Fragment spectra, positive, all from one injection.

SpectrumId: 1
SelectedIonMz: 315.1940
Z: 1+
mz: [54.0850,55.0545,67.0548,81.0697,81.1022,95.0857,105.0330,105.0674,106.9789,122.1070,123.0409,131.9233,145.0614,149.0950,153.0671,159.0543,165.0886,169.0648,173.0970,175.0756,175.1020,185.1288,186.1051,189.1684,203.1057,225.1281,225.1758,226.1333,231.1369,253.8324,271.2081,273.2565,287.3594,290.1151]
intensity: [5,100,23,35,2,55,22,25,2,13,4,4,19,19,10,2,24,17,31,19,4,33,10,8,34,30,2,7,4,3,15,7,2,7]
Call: Composition C20H27O3+; not identified further. Confidence 0.97. Eluted at 0.1 min.
Fragment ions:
  55.0545 C4H7+
  67.0548 C5H7+
  81.0697 C6H9+
  95.0857 C7H11+
  105.0330 C7H5O+
  169.0648 C12H9O+
  173.0970 C12H13O+
  175.0756 C11H11O2+
  225.1281 C16H17O+ (C4H10O2 lost)

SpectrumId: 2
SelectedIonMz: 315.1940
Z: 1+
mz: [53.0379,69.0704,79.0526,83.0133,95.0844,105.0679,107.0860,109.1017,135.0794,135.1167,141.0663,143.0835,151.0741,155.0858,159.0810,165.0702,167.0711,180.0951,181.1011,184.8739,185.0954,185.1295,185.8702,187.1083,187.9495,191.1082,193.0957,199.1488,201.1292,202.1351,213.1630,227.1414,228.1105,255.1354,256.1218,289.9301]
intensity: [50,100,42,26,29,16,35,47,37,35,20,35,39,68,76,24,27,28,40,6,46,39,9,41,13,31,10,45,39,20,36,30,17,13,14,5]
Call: Composition C20H27O3+; not identified further. Confidence 0.98. Eluted at 0.1 min.
Fragment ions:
  53.0379 C4H5+
  69.0704 C5H9+
  83.0133 C4H3O2+
  107.0860 C8H11+
  109.1017 C8H13+
  135.1167 C10H15+
  155.0858 C12H11+
  159.0810 C11H11O+
  165.0702 C13H9+
  167.0711 C9H11O3+
  181.1011 C14H13+
  185.0954 C13H13O+
  199.1488 C15H19+
  202.1351 C14H18O+•
  213.1630 C16H21+

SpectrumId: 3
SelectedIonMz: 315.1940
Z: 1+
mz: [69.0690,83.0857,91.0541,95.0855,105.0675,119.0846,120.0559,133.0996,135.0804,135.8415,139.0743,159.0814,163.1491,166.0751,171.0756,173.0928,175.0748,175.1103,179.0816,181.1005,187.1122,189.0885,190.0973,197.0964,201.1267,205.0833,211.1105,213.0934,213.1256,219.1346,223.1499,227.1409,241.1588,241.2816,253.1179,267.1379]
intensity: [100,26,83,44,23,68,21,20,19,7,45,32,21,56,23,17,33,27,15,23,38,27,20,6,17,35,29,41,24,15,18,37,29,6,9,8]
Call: Composition C20H27O3+; not identified further. Confidence 0.93. Eluted at 0.1 min.
Fragment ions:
  69.0690 C5H9+
  83.0857 C6H11+
  91.0541 C7H7+
  95.0855 C7H11+
  119.0846 C9H11+
  135.0804 C9H11O+
  159.0814 C11H11O+
  163.1491 C12H19+
  175.0748 C11H11O2+
  181.1005 C14H13+
  187.1122 C13H15O+
  197.0964 C14H13O+
  201.1267 C14H17O+
  241.1588 C17H21O+ (C3H6O2 lost)
  267.1379 C18H19O2+ (C2H8O lost)

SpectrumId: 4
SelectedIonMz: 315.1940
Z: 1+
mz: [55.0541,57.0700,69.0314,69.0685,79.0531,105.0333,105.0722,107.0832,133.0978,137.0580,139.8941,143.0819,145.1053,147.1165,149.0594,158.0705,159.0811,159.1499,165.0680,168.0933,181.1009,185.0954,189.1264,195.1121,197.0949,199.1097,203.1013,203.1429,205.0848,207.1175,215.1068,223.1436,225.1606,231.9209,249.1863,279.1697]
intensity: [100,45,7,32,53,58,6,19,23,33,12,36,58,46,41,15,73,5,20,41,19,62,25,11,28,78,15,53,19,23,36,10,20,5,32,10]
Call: Composition C20H27O3+; not identified further. Confidence 0.98. Eluted at 0.1 min.
Fragment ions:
  55.0541 C4H7+
  57.0700 C4H9+
  105.0333 C7H5O+
  147.1165 C11H15+
  149.0594 C9H9O2+
  159.0811 C11H11O+
  168.0933 C13H12+•
  181.1009 C14H13+
  185.0954 C13H13O+
  203.1429 C14H19O+
  215.1068 C14H15O2+

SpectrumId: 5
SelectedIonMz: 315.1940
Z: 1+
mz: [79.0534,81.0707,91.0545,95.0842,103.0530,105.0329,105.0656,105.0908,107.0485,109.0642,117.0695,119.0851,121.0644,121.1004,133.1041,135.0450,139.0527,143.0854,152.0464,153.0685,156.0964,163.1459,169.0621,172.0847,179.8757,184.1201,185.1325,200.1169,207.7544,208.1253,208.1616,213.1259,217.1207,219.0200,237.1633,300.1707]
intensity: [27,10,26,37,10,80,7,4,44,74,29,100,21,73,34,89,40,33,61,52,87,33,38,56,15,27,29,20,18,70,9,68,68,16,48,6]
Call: Composition C20H27O3+; not identified further. Confidence 0.99. Eluted at 0.2 min.
Fragment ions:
  79.0534 C6H7+
  81.0707 C6H9+
  91.0545 C7H7+
  105.0329 C7H5O+
  107.0485 C7H7O+
  109.0642 C7H9O+
  117.0695 C9H9+
  119.0851 C9H11+
  121.0644 C8H9O+
  135.0450 C8H7O2+
  143.0854 C11H11+
  152.0464 C8H8O3+•
  185.1325 C14H17+
  208.1253 C16H16+•
  237.1633 C18H21+ (C2H6O3 lost)
Structure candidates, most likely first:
  4-Oxoretinoic acid, CC(C=CC1=C(C)C(=O)CCC1(C)C)=CC=CC(C)=CC(=O)O as [M+H]+ (0.06)
  Dehydroandrographolide, C=C1CCC2C(C)(CO)C(O)CCC2(C)C1CC=C1C=COC1=O as [M+H-H2O]+ (0.04)
  other (0.90)

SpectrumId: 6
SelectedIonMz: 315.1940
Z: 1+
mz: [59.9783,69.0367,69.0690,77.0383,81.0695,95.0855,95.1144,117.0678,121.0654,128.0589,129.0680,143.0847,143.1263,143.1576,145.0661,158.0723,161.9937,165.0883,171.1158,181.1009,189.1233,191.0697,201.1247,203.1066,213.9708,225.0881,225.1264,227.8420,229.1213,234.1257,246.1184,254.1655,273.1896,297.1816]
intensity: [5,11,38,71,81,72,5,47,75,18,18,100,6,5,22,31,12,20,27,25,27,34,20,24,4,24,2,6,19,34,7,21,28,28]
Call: Composition C20H27O3+; not identified further. Confidence 0.98. Eluted at 0.3 min.
Fragment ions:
  69.0690 C5H9+
  77.0383 C6H5+
  81.0695 C6H9+
  95.0855 C7H11+
  121.0654 C8H9O+
  143.0847 C11H11+
  158.0723 C11H10O+•
  181.1009 C14H13+
  191.0697 C11H11O3+
  203.1066 C13H15O2+
  234.1257 C14H18O3+•
  254.1655 C18H22O+•
Structure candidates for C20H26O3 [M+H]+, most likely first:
  Jolkinolide A, CC1=C2C(=CC3C4(C)CCCC(C)(C)C4CCC34OC24)OC1=O (0.13)
  other (0.87)

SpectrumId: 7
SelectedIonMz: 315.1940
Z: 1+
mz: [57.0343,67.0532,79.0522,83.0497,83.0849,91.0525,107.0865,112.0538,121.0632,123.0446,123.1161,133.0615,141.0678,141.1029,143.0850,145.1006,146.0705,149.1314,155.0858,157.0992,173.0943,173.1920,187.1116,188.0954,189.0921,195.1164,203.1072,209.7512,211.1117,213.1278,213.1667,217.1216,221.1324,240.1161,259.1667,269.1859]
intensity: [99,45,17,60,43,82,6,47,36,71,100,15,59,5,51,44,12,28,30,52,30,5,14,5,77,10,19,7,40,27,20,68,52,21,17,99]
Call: Composition C20H27O3+; not identified further. Confidence 0.99. Eluted at 0.3 min.
Fragment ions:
  57.0343 C3H5O+
  83.0497 C5H7O+
  83.0849 C6H11+
  107.0865 C8H11+
  123.0446 C7H7O2+
  123.1161 C9H15+
  143.0850 C11H11+
  145.1006 C11H13+
  155.0858 C12H11+
  187.1116 C13H15O+
  189.0921 C12H13O2+
  195.1164 C15H15+
  203.1072 C13H15O2+
  211.1117 C15H15O+
  213.1278 C15H17O+
  217.1216 C14H17O2+ (C6H10O lost)
  221.1324 C17H17+ (C3H10O3 lost)

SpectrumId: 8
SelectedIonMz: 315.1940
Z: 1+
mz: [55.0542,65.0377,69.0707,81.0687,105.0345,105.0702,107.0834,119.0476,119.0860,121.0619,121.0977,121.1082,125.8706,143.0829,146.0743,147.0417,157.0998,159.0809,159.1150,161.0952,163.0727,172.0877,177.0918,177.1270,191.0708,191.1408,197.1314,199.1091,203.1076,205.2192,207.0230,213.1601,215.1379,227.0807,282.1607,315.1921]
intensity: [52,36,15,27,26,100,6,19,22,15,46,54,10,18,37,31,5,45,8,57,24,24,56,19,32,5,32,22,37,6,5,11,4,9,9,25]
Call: Composition C20H27O3+; not identified further. Confidence 0.99. Eluted at 0.3 min.
Fragment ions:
  55.0542 C4H7+
  65.0377 C5H5+
  69.0707 C5H9+
  105.0345 C7H5O+
  105.0702 C8H9+
  119.0860 C9H11+
  159.0809 C11H11O+
  161.0952 C11H13O+
  172.0877 C12H12O+•
  177.0918 C11H13O2+
  177.1270 C12H17O+
  191.0708 C11H11O3+
  203.1076 C13H15O2+
  315.1921 precursor

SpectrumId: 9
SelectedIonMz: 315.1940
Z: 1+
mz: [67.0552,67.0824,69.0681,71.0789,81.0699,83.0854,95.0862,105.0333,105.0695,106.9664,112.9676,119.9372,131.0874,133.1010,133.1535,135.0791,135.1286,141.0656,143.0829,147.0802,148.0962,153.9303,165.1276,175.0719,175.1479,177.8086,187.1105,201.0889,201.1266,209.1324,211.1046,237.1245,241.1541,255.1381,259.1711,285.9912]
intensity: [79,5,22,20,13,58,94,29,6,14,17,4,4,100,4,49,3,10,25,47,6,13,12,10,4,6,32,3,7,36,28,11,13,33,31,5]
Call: Composition C20H27O3+; not identified further. Confidence 0.98. Eluted at 0.4 min.
Fragment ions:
  67.0552 C5H7+
  81.0699 C6H9+
  83.0854 C6H11+
  95.0862 C7H11+
  105.0333 C7H5O+
  105.0695 C8H9+
  133.1010 C10H13+
  147.0802 C10H11O+
  165.1276 C11H17O+
  175.1479 C13H19+
  201.1266 C14H17O+
  209.1324 C16H17+
  255.1381 C17H19O2+ (C3H8O lost)
Structure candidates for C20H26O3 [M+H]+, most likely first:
  Jolkinolide A, CC1=C2C(=CC3C4(C)CCCC(C)(C)C4CCC34OC24)OC1=O (0.19)
  other (0.81)

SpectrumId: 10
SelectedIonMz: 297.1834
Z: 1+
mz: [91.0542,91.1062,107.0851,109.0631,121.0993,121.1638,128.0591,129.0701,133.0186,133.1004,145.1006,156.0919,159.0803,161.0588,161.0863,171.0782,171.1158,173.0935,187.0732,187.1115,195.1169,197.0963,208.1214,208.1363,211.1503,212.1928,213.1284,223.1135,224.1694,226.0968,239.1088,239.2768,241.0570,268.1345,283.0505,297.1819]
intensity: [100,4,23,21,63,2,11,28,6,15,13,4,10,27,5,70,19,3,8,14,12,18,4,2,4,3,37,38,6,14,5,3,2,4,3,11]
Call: Composition C20H25O2+; not identified further. Confidence 0.92. Eluted at 0.5 min.
Fragment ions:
  91.0542 C7H7+
  107.0851 C8H11+
  129.0701 C10H9+
  133.1004 C10H13+
  145.1006 C11H13+
  159.0803 C11H11O+
  161.0588 C10H9O2+
  187.1115 C13H15O+
  195.1169 C15H15+
  197.0963 C14H13O+
  213.1284 C15H17O+ (C5H8O lost)
  297.1819 precursor
Structure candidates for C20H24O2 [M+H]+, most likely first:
  Exemestane, C=C1CC2C(CCC3(C)C(=O)CCC23)C2(C)C=CC(=O)C=C12 (0.26)
  C=C1CC2C(CCC3(C)C2CC2OC23)C2(C)C=CC(=O)C=C12 (0.11)
  other (0.63)

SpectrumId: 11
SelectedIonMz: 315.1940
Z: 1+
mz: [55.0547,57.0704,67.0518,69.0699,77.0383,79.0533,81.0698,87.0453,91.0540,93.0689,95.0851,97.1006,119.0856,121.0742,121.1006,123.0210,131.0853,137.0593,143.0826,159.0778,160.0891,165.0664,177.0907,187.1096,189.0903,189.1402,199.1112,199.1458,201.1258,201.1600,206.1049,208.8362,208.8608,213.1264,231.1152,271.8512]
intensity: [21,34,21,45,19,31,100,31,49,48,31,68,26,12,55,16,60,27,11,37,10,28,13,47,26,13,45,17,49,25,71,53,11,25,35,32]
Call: Composition C20H27O3+; not identified further. Confidence 0.99. Eluted at 0.5 min.
Fragment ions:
  55.0547 C4H7+
  57.0704 C4H9+
  69.0699 C5H9+
  77.0383 C6H5+
  79.0533 C6H7+
  81.0698 C6H9+
  91.0540 C7H7+
  95.0851 C7H11+
  97.1006 C7H13+
  119.0856 C9H11+
  131.0853 C10H11+
  137.0593 C8H9O2+
  177.0907 C11H13O2+
  189.0903 C12H13O2+
  199.1112 C14H15O+
Structure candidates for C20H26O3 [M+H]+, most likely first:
  4-Oxoretinoic acid, CC(C=CC1=C(C)C(=O)CCC1(C)C)=CC=CC(C)=CC(=O)O (0.06)
  Jolkinolide A, CC1=C2C(=CC3C4(C)CCCC(C)(C)C4CCC34OC24)OC1=O (0.04)
  19-Oxo-all-trans-retinoic acid, CC(C=CC=C(C=O)C=CC1=C(C)CCCC1(C)C)=CC(=O)O (0.03)
  other (0.87)

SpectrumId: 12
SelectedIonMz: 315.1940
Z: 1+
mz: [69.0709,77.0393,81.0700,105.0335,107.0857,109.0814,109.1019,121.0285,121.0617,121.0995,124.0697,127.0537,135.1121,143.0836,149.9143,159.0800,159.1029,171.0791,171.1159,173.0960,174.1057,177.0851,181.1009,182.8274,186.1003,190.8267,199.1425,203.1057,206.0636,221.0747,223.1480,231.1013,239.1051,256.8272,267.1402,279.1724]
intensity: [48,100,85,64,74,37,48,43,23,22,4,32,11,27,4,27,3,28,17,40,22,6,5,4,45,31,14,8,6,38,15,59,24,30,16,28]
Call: Composition C20H27O3+; not identified further. Confidence 0.98. Eluted at 0.5 min.
Fragment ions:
  77.0393 C6H5+
  81.0700 C6H9+
  105.0335 C7H5O+
  107.0857 C8H11+
  109.1019 C8H13+
  121.0285 C7H5O2+
  127.0537 C10H7+
  159.0800 C11H11O+
  173.0960 C12H13O+
  181.1009 C14H13+
  223.1480 C17H19+ (C3H8O3 lost)
  231.1013 C14H15O3+ (C6H12 lost)
Structure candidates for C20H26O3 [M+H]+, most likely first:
  Jolkinolide A, CC1=C2C(=CC3C4(C)CCCC(C)(C)C4CCC34OC24)OC1=O (0.09)
  CC(=O)OC12C=CC(=O)C=C1CCC1C3CCCC3(C)CCC12 (0.04)
  other (0.87)

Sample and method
Sample origin: Sandwithia guyanensis
MS platform: 6520 Quadrupole Time-of-Flight LC/MS
Preparation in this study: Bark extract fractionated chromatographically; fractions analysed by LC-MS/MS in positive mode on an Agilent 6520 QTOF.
Fraction: F5
Material: bark
Dataset: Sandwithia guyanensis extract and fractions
